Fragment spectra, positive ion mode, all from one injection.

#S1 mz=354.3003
354.301:56% [C21H40NO3+ precursor]
336.291:4%
308.295:8% [C20H38NO+ loss of CH2O2]
237.219:4%
219.211:9% [C16H27+]
137.133:3% [C10H17+]
135.116:4% [C10H15+]
129.054:4%
121.101:5% [C9H13+]
119.088:7%
118.085:100% [C5H12NO2+]
Assignment: C21H39NO3, [M+H]+: FA 16:1 amide of valine or an isomer (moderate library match). RT 423 s.

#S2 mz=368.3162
368.316:35% [C22H42NO3+ precursor]
350.307:4%
323.312:4%
322.313:7%
237.220:4% [C16H29O+]
133.104:6%
132.101:100% [C6H14NO2+]
86.096:64% [C5H12N+]
Assignment: Lipid FA 16:1 amide of leucine (C22H41NO3, [M+H]+); chains and positions are not fixed. Estimated probability 0.93. RT 430 s.

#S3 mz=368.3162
368.316:26% [C22H42NO3+ precursor]
350.306:4% [C22H40NO2+ loss of H2O]
323.309:3%
322.311:10%
237.222:4%
133.104:4%
132.101:100% [C6H14NO2+]
86.096:48% [C5H12N+]
Assignment: C22H41NO3, seen as [M+H]+: FA 16:1 amide of leucine. RT 431 s.

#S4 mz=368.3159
368.316:67% [C22H42NO3+ precursor]
323.311:3%
322.310:13% [C21H40NO+ loss of CH2O2]
237.221:4% [C16H29O+]
219.211:6%
135.116:3%
133.104:6%
132.101:100% [C6H14NO2+]
118.087:12% [C5H12NO2+]
87.099:5%
86.096:60% [C5H12N+]
Assignment: Lipid FA 16:1 amide of leucine (C22H41NO3, [M+H]+); chains and positions are not fixed. Estimated probability 0.91. RT 435 s.

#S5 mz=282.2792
282.278:100% [C18H36NO+ precursor]
266.257:4%
265.252:16% [C18H33O+ loss of NH3]
248.243:7%
247.240:11% [C18H31+ loss of H2O + NH3]
226.052:3%
212.204:5%
195.173:4% [C13H23O+ loss of C5H13N]
170.153:4% [C10H20NO+]
139.114:7%
137.134:5%
128.106:4% [C7H14NO+]
125.129:5%
125.088:4%
121.102:4% [C9H13+]
114.091:5% [C6H12NO+]
111.120:3%
107.084:4%
100.076:9% [C5H10NO+]
97.101:9% [C7H13+]
85.102:3% [C6H13+]
83.084:10% [C6H11+]
Assignment: Lipid FA 18:1 amide (C18H35NO, [M+H]+); chains and positions are not fixed. Estimated probability 0.95. RT 436 s.

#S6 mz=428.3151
428.311:29% [C27H42NO3+ precursor]
382.313:6%
263.234:5%
167.089:11%
166.086:100% [C9H12NO2+]
149.061:5%
120.080:65% [C8H10N+]
Assignment: Lipid FA 18:2 amide of phenylalanine (C27H41NO3, [M+H]+), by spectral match. RT 439 s.

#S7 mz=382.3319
382.331:39% [C23H44NO3+ precursor]
362.298:4%
336.326:13% [C22H42NO+ loss of CH2O2]
335.712:5%
332.294:6% [C22H38NO+ loss of CH6O2]
303.192:5%
297.302:5%
296.285:6%
280.922:5%
252.248:6%
240.149:5%
233.234:5%
181.092:4%
167.172:5%
145.083:4%
144.064:5% [C6H10NO3+]
136.111:5% [C9H14N+]
132.102:100% [C6H14NO2+]
120.082:5%
109.099:6%
97.104:6%
86.096:62% [C5H12N+]
Assignment: C23H44NO3+; most likely C23H43NO3 as [M+H]+. No structure assigned. Class: Carboxylic acids and derivatives. Estimated probability 0.98. RT 447 s.

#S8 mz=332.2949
332.295:100% [C22H38NO+ precursor]
228.231:2% [C14H30NO+]
123.098:2%
122.096:22% [C8H12N+]
106.072:1%
105.069:28% [C8H9+]
95.087:1%
81.068:1%
Assignment: C22H38NO+; most likely C22H37NO as [M+H]+. No structure assigned. Estimated probability 0.98. RT 454 s.
Structure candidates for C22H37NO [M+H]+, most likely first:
  phenylethylamide 331, CCCCCCCCCCCCCC(=O)NCCc1ccccc1 (30%)
  none of these (70%)

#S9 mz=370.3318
370.331:24% [C22H44NO3+ precursor]
352.322:5%
324.327:9%
133.104:6%
132.102:100% [C6H14NO2+]
86.096:69% [C5H12N+]
Assignment: Level 2: Leu-C16:0 | C22H43NO3 | [M+H]+ | CCCCCCCCCCCCCCCC(=O)NC(CC(C)C)C(=O)O Branching and double-bond position are not determined by this spectrum. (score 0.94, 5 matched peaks). RT 454 s.

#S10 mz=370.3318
370.331:24% [C22H44NO3+ precursor]
352.322:3%
324.325:8% [C21H42NO+ loss of CH2O2]
133.105:5%
132.101:100% [C6H14NO2+]
87.100:4%
86.096:60% [C5H12N+]
Assignment: C22H44NO3+; most likely C22H43NO3 as [M+H]+. No structure assigned. Class: Carboxylic acids and derivatives. Estimated probability 0.98. RT 455 s.
Structure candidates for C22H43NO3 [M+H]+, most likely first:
  Leu-C16:0, CCCCCCCCCCCCCCCC(=O)NC(CC(C)C)C(=O)O (30%)
  N-Palmitoyl isoleucine, CCCCCCCCCCCCCCCC(=O)NC(C(=O)O)C(C)CC (9%)
  none of these (61%)

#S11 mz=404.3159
404.317:14% [C25H42NO3+ precursor]
167.089:8%
166.086:100% [C9H12NO2+]
149.060:3% [C9H9O2+]
121.084:5%
120.080:79% [C8H10N+]
Assignment: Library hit: Phe-C16:0; C25H41NO3; [M+H]+; c1ccccc1CC(NC(=O)CCCCCCCCCCCCCCC)C(=O)O. Could also be FA 16:0 amide of phenylalanine. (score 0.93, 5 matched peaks). RT 455 s.

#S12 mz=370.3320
370.332:24% [C22H44NO3+ precursor]
324.327:7%
239.236:4% [C16H31O+]
133.105:6%
132.101:100% [C6H14NO2+]
86.096:56% [C5H12N+]
Assignment: C22H44NO3+; most likely C22H43NO3 as [M+H]+. No structure assigned. Class: Carboxylic acids and derivatives. Estimated probability 0.98. RT 456 s.
Structure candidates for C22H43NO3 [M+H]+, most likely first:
  Leu-C16:0, CCCCCCCCCCCCCCCC(=O)NC(CC(C)C)C(=O)O (30%)
  N-Palmitoyl isoleucine, CCCCCCCCCCCCCCCC(=O)NC(C(=O)O)C(C)CC (9%)
  none of these (61%)

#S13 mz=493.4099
493.409:100% [C27H57O7+ precursor]
449.385:6%
405.356:6% [C23H49O5+ loss of C4H8O2]
343.318:6%
299.297:18%
284.180:11%
283.264:17%
283.176:48%
255.269:6%
221.138:7%
211.241:8% [C15H31+]
195.119:6%
177.113:39%
133.085:87%
117.090:9% [C6H13O2+]
107.069:9%
99.117:8% [C7H15+]
97.100:8%
90.064:8%
89.059:98%
86.102:5%
85.100:7% [C6H13+]
Assignment: C27H57O7+; most likely C27H56O7 as [M+H]+. No structure assigned. Estimated probability 0.97. RT 461 s.
Structure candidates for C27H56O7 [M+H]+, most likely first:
  CCCCCCCCCCCCCCCOCCOCCOCCOCCOCCOCCO (45%)
  CC(C)CCCC(C)CCCC(C)CCOCCOCCOCCOCCOCCOCCO (4%)
  none of these (51%)

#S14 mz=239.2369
239.237:14% [C16H31O+ precursor]
222.231:4%
221.226:10% [C16H29+ loss of H2O]
207.061:5%
198.213:6%
165.164:5% [C12H21+ loss of C4H10O]
138.131:5%
131.051:4%
123.117:4% [C9H15+]
109.103:30%
99.078:6%
97.100:17% [C7H13+]
96.091:11%
95.085:65% [C7H11+]
89.058:5%
85.101:100% [C6H13+]
84.087:4%
83.084:51% [C6H11+]
81.069:20% [C6H9+]
Assignment: Ion formula C16H31O+; adduct and structure open. Estimated probability 1.00. RT 461 s.

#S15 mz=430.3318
430.332:15% [C27H44NO3+ precursor]
428.342:15%
427.336:4%
167.088:8%
166.086:100% [C9H12NO2+]
121.085:5%
120.080:75% [C8H10N+]
Assignment: C27H43NO3, seen as [M+H]+: FA 18:1 amide of phenylalanine. RT 461 s.

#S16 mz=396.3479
396.348:40% [C24H46NO3+ precursor]
378.338:4%
350.343:9%
133.105:7%
132.102:100% [C6H14NO2+]
86.096:52% [C5H12N+]
Assignment: [M+H]+ of FA 18:1 amide of leucine, C24H45NO3; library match, given at the level the spectrum supports. RT 462 s.

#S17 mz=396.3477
396.348:32% [C24H46NO3+ precursor]
350.341:9% [C23H44NO+ loss of CH2O2]
133.104:4%
132.101:100% [C6H14NO2+]
86.096:60% [C5H12N+]
Assignment: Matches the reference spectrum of FA 18:1 amide of leucine: C24H45NO3, ion [M+H]+. RT 463 s.

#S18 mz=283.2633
283.261:19% [C18H35O2+ precursor]
266.256:24%
265.251:100% [C18H33O+ loss of H2O]
247.241:78% [C18H31+ loss of 2 H2O]
209.190:16% [C14H25O+ loss of C4H10O]
195.176:22%
191.179:21%
167.142:27% [C11H19O+]
163.148:21%
153.127:29% [C10H17O+]
149.132:32% [C11H17+]
139.112:33%
135.116:26% [C10H15+]
125.095:27%
115.074:16% [C6H11O2+]
111.117:15% [C8H15+]
109.101:21% [C8H13+]
99.117:16% [C7H15+]
95.085:27% [C7H11+]
85.101:32% [C6H13+]
83.086:31%
81.070:20% [C6H9+]
Assignment: Ion formula C18H35O2+; adduct and structure open. Estimated probability 1.00. RT 466 s.

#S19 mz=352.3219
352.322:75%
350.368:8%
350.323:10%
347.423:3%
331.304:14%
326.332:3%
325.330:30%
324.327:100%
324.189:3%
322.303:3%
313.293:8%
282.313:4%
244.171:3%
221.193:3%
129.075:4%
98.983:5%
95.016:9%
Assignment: Unknown. RT 473 s.

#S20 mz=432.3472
432.349:19% [C27H46NO3+ precursor]
311.294:5%
167.089:11%
166.086:100% [C9H12NO2+]
121.084:7%
120.080:64% [C8H10N+]
Assignment: [M+H]+ of C27H45NO3; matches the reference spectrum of CCCCCCCCCCCCCCCCCC(=O)NC(Cc1ccccc1)C(=O)O. Chain isomers are possible. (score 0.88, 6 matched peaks). RT 483 s.

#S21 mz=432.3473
432.347:15% [C27H46NO3+ precursor]
311.294:9%
167.089:7%
166.086:100% [C9H12NO2+]
121.083:5%
120.080:61% [C8H10N+]
Assignment: C27H45NO3, [M+H]+, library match (level 2). SMILES C(CCCCCCCCCCCCCCCC)C(=O)NC(Cc1ccccc1)C(=O)O The spectrum does not place double bonds or branches. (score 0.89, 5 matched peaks). RT 484 s.

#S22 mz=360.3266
360.327:100% [C24H42NO+ precursor]
256.263:1% [C16H34NO+]
123.100:1%
122.096:17% [C8H12N+]
106.074:2%
105.070:14% [C8H9+]
95.084:1%
85.100:1%
Assignment: C24H42NO+; most likely C24H41NO as [M+H]+. No structure assigned. Estimated probability 0.99. RT 485 s.
Structure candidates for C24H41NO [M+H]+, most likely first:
  C16 0 N-Acyl 2-phenylethylamine, CCCCCCCCCCCCCCCC(=O)NCCc1ccccc1 (30%)
  none of these (70%)

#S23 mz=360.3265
360.326:100% [C24H42NO+ precursor]
256.264:3%
123.099:2%
122.096:19% [C8H12N+]
106.072:1%
105.069:26% [C8H9+]
95.083:1%
85.101:1% [C6H13+]
Assignment: C24H42NO+; most likely C24H41NO as [M+H]+. No structure assigned. Estimated probability 0.99. RT 486 s.
Structure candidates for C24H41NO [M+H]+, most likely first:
  C16 0 N-Acyl 2-phenylethylamine, CCCCCCCCCCCCCCCC(=O)NCCc1ccccc1 (30%)
  none of these (70%)

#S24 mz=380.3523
380.351:46% [C24H46NO2+ precursor]
378.340:17%
369.765:3%
363.344:20%
362.340:100% [C24H44NO+ loss of H2O]
362.218:4%
361.329:7%
360.327:32%
351.337:5%
350.341:17% [C23H44NO+ loss of CH2O]
302.672:4%
262.254:5%
214.107:3%
173.021:4%
152.121:4%
150.098:3%
138.833:4%
138.092:12%
124.075:21% [C7H10NO+]
122.091:3%
98.983:6%
Assignment: Ion formula C24H46NO2+; adduct and structure open. Estimated probability 0.93. RT 488 s.

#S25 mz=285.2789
285.279:100% [C18H37O2+ precursor]
265.256:2%
229.215:2% [C14H29O2+ loss of C4H8]
201.182:2%
185.155:2%
163.147:2%
153.162:3%
153.126:6% [C10H17O+]
139.113:3%
135.118:3%
125.096:2% [C8H13O+]
111.080:2% [C7H11O+]
103.074:9% [C5H11O2+]
101.059:5% [C5H9O2+]
99.117:3% [C7H15+]
97.099:6%
97.062:3%
90.061:2%
89.059:15%
85.102:6% [C6H13+]
83.085:5% [C6H11+]
81.069:2% [C6H9+]
Assignment: Ion formula C18H37O2+; adduct and structure open. Class: Fatty Acyls. Estimated probability 1.00. RT 492 s.

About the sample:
Organism: Homo sapiens
MS platform: maXis
Study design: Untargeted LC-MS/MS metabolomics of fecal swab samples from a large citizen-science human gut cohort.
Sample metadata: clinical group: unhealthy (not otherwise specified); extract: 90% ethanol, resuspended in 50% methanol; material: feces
Data set: AmericanGut3K dataset
Keywords: Fecal
MassIVE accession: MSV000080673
